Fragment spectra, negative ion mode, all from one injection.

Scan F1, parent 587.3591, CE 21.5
221.1541 194 C14H21O2-
236.1051 364 C13H16O4-•
293.1759 999 C17H25O4-
Annotation: Best ion formula, uncertain: C34H51O8-. (p = 0.77). tR 71 s.

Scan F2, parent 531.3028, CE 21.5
265.1478 999 C12H25O4S-
Annotation: Composition C24H51O8S2-; not identified further. Class: Organic sulfuric acids and derivatives. This ion alone may not settle the call. (p = 0.90). tR 73 s.

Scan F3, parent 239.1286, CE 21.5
101.0593 51
154.0625 152
195.1383 999 C12H19O2- loss of CO2
239.1287 232 C13H19O4- (precursor)
Annotation: Ion C13H19O4-, likely [M-H]- of C13H20O4; structure open. (p = 0.99). tR 77 s.
Chance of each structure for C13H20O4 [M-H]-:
- 7% CC(C)CC(=O)C1=C(O)C(CC(C)C)OC1=O
- 7% CC(C)(C)C(=O)C1(O)OC(=O)C=C1C(C)(C)C (in silico)
- 86% not listed

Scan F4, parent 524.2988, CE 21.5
86.0803 29
152.9949 32 C3H6O5P-
255.2328 718 C16H31O2-
268.0588 58 C8H15NO7P-
286.0724 33
350.9975 35
478.2568 42 C22H41NO8P- loss of C2H6O
524.2994 999 C24H47NO9P- (precursor)
Annotation: Composition C24H47NO9P-; not identified further. Class: Glycerophospholipids. (p = 0.95). tR 213 s.

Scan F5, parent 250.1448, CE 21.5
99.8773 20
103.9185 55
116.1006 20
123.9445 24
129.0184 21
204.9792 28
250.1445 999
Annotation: Unknown. tR 215 s.

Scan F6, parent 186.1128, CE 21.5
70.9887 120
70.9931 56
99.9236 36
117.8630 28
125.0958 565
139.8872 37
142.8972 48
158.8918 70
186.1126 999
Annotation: No annotation. tR 302 s.

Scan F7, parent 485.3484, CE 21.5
53.9285 55
70.0271 207
70.0312 69
111.0801 583
173.0811 270 C8H13O4-
229.1075 732 C11H17O5-
229.1306 39
247.1184 662 C11H19O6-
255.2327 868 C16H31O2-
485.3485 999 C27H49O7- (precursor)
Annotation: Composition C27H49O7-; not identified further. Class: Glycerolipids. (p = 0.99). tR 399 s.

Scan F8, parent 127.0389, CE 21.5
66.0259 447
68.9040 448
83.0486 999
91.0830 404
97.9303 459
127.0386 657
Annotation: No confident match or formula. tR 484 s.

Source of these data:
Organism or sample type: Solanum lycopersicum
Acquired on: Thermo Q Exactive Plus Orbitrap
Method: C30 reversed phase, negative mode
Treatment: hypoxia (48 h waterlogging)
Material: roots
Extract: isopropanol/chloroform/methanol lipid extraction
Strain: Moneymaker
Sample: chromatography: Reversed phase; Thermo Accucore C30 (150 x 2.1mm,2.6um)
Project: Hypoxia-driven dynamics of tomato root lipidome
